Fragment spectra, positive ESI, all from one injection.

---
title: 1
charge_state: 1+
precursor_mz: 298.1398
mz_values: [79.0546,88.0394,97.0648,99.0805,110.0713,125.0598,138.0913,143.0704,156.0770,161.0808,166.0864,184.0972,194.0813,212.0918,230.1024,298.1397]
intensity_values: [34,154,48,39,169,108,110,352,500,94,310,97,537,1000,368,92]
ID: Formula only (level 4): C13H19N3O5, [M+H]+. tR 2.0 min.

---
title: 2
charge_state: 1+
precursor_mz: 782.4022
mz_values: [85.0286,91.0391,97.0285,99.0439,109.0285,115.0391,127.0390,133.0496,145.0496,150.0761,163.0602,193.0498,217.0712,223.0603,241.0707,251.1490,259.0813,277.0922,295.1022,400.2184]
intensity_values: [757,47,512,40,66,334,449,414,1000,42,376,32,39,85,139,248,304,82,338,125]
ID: Likely formula C16H30O10 ([2M+NH4]+, ion C32H64NO20+). This ion alone may not settle the call. Estimated probability 0.90. tR 2.0 min.

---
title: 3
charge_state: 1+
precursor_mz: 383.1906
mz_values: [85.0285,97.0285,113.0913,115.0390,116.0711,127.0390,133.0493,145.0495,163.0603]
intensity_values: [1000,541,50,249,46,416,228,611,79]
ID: Likely formula C16H30O10 ([M+H]+, ion C16H31O10+). Estimated probability 0.97. tR 2.0 min.

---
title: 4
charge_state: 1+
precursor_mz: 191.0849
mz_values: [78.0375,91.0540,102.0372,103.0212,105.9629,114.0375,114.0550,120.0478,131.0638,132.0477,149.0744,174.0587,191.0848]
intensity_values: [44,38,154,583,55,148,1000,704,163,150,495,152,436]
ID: Ion formula C7H15N2O2S+; adduct and structure open. Estimated probability 1.00. tR 2.0 min.

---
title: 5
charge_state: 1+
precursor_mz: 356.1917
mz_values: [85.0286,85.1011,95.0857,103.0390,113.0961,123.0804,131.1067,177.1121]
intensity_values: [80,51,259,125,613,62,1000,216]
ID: Likely formula C14H26O9 ([M+NH4]+, ion C14H30NO9+). Estimated probability 0.98. tR 2.1 min.

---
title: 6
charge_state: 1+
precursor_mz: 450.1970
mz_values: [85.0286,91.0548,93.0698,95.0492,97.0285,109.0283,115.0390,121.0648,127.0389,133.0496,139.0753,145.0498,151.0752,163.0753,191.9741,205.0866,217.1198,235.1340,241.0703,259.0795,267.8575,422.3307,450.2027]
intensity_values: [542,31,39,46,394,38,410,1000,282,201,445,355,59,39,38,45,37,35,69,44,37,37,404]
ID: Likely formula C19H28O11 ([M+NH4]+, ion C19H32NO11+). Estimated probability 0.99. tR 2.1 min.
Candidates for C19H28O11 [M+NH4]+, with the chance of each: OCCc1ccc(OC2OC(COC3OCC(O)C(O)C3O)C(O)C(O)C2O)cc1: 0.07 | OCC1OC(OCCc2ccc(O)cc2)C(OC2OCC(O)C(O)C2O)C(O)C1O: 0.04 | none of these: 0.89

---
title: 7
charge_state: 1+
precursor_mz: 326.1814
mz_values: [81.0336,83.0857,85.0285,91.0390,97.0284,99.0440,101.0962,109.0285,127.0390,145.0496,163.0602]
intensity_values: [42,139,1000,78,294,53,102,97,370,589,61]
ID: Likely formula C13H24O8 ([M+NH4]+, ion C13H28NO8+). Estimated probability 0.98. tR 2.2 min.

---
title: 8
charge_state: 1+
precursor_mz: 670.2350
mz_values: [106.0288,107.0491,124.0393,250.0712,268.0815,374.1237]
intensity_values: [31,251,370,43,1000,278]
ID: Ion formula probably C30H40NO16+. Estimated probability 0.50. tR 2.3 min.

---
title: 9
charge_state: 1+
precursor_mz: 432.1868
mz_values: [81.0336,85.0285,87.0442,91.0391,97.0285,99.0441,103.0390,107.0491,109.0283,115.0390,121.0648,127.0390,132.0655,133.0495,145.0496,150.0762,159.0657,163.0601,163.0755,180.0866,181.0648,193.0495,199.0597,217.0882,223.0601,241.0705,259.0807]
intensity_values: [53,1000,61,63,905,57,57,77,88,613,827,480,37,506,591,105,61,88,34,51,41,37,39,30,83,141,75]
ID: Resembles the [M+NH4]+ spectrum of Phenylethyl primeveroside (OC1COC(OCC2OC(OCCc3ccccc3)C(O)C(O)C2O)C(O)C1O, m/z 434.2021); the precursor differs by -H2. 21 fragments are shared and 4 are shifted. Likely C19H26O10, observed as [M+NH4]+. The link is tentative. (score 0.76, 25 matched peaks). tR 2.3 min.

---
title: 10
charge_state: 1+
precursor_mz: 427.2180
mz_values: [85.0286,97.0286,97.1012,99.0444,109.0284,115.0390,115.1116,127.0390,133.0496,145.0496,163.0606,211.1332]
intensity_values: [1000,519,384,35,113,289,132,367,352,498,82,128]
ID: Likely formula C18H34O11 ([M+H]+, ion C18H35O11+). Estimated probability 0.97. tR 2.3 min.

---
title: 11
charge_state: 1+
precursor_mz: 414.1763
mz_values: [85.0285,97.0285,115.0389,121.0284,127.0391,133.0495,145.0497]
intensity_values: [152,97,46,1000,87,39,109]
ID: Ion formula C19H28NO9+; adduct and structure open. Estimated probability 0.92. tR 2.3 min.

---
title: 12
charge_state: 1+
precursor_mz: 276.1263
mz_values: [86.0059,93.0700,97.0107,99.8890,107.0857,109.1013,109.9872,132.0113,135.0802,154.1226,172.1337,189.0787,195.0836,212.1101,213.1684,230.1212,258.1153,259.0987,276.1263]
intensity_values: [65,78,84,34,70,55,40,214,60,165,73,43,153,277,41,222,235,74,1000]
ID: Ion formula C12H22NO4S+; adduct and structure open. Estimated probability 1.00. tR 2.3 min.

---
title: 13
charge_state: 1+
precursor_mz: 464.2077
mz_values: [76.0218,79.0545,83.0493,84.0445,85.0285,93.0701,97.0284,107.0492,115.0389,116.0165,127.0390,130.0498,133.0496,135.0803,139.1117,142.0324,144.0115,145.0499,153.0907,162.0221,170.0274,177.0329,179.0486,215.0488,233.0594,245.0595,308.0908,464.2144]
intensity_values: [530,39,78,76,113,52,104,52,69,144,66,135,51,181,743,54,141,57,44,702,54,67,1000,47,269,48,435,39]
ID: Likely formula C19H33N3O8S ([M+H]+, ion C19H34N3O8S+). Estimated probability 0.98. tR 2.4 min.
Candidates for C19H33N3O8S [M+H]+, with the chance of each: GSHNA, CCCCCC1OC(O)CC1SCC(NC(=O)CCC(N)C(=O)O)C(=O)NCC(=O)O: 0.43 | 4-hydroxynonenal glutathione, CCCCCC(O)C(CC=O)SCC(NC(=O)CCC(N)C(=O)O)C(=O)NCC(=O)O: 0.22 | CCCCCC(O)CC=C(O)NC(CCC(=O)NC(CS)C(=O)NCC(=O)O)C(=O)O: 0.03 | none of these: 0.32

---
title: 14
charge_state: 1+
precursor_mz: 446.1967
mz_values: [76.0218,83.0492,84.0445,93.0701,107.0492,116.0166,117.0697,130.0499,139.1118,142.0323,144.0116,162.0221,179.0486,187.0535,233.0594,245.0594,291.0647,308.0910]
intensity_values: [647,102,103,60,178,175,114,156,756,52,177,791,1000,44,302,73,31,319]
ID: Level 3: related to the [M+H]+ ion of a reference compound, CC(C)=CCCC(C)=CCNC(CCC(=O)NC(CS)C(=O)NCC(=O)O)C(=O)O, with +O -CH2 (+1.9793 Da). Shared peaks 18, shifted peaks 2. Ion C19H32N3O7S+, neutral C19H31N3O7S. The formula is firmer than the structure. tR 2.4 min.

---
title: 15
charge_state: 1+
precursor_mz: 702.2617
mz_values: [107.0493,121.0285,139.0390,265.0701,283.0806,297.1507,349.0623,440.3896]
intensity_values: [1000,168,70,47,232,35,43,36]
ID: Likely formula C31H40O17 ([M+NH4]+, ion C31H44NO17+). Estimated probability 0.92. tR 2.4 min.

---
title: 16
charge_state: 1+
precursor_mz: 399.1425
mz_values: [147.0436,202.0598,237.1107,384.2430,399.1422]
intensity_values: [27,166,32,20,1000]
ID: Ion formula C20H24NaO7+; adduct and structure open. Estimated probability 0.95. tR 2.5 min.

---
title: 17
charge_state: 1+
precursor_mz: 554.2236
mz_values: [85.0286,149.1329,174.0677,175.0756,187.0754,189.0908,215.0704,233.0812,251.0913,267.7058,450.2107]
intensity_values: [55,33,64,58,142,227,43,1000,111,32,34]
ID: Level 3: related to the [M+NH4]+ ion of Isolariciresinol 9'-O-glucoside, COc1cc(C2c3cc(O)c(OC)cc3CC(CO)C2COC2OC(CO)C(O)C(O)C2O)ccc1O, with +O -H2 (+13.9793 Da). (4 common, 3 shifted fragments) Likely C26H32O12, observed as [M+NH4]+. The link is tentative. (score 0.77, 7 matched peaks). tR 2.5 min.

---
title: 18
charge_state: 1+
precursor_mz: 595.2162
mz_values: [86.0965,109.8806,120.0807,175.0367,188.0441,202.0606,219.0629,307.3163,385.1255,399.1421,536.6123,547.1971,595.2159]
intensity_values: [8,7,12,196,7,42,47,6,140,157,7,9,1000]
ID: Likely formula C30H36O11 ([M+Na]+, ion C30H36NaO11+). Estimated probability 0.98. tR 2.6 min.
Candidates for C30H36O11 [M+Na]+, with the chance of each: COc1cc(C(O)C(CO)Oc2ccc(C(O)C(CO)Oc3ccc(C=CCO)cc3OC)cc2OC)ccc1O (in silico): 0.13 | COc1cc(C(O)C(CO)Oc2c(OC)cc(C3Oc4c(O)cc(CCCO)cc4C3CO)cc2OC)ccc1O (in silico): 0.06 | COc1cc(C(O)C(CO)Oc2ccc(C3OC(c4ccc(O)c(OC)c4)C(CO)C3CO)cc2OC)ccc1O: 0.03 | COc1ccc(C(O)C(CO)Oc2c(OC)cc(C3Oc4c(O)cc(CCCO)cc4C3CO)cc2OC)cc1O: 0.03 | none of these: 0.75

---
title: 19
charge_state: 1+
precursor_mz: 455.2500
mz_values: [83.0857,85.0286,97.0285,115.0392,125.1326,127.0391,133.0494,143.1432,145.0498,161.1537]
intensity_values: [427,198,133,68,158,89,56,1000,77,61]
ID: Ion formula C20H39O11+; adduct and structure open. Estimated probability 0.94. tR 2.6 min.

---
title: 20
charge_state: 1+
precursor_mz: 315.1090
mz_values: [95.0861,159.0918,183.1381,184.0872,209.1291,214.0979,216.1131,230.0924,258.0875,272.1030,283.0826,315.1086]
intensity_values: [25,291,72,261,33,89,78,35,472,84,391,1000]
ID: Likely formula C15H14N4O4 ([M+H]+, ion C15H15N4O4+). Class: Pteridines and derivatives. Estimated probability 0.97. tR 2.6 min.

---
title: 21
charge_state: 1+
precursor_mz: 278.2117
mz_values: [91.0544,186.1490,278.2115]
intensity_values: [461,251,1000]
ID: Likely formula C17H27NO2 ([M+H]+, ion C17H28NO2+). Estimated probability 0.91. tR 2.6 min.
Candidates for C17H27NO2 [M+H]+, with the chance of each: 1-(3,5-dimethylpiperidin-1-yl)-3-phenylmethoxypropan-2-ol, CC1CC(C)CN(CC(O)COCc2ccccc2)C1: 0.35 | none of these: 0.65

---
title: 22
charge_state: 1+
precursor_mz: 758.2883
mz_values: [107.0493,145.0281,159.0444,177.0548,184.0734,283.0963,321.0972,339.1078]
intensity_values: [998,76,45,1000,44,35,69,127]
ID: Likely formula C34H44O18 ([M+NH4]+, ion C34H48NO18+). Estimated probability 0.96. tR 2.7 min.
Candidates for C34H44O18 [M+NH4]+, with the chance of each: COc1cc(C=CC(=O)OC(C)(C)C(OC2OC(CO)C(O)C(O)C2O)C(=O)OCc2ccc(OC3OC(CO)C(O)C(O)C3O)cc2)ccc1O: 0.24 | none of these: 0.76

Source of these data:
Source: Cucumis melo
Mass spectrometer: Q Exactive
Study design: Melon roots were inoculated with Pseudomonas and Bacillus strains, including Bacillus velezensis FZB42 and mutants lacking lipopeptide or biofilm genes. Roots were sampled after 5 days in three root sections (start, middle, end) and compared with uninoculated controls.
Time: 5 days
Material: root, start section
Data set: bacterized roots
Repository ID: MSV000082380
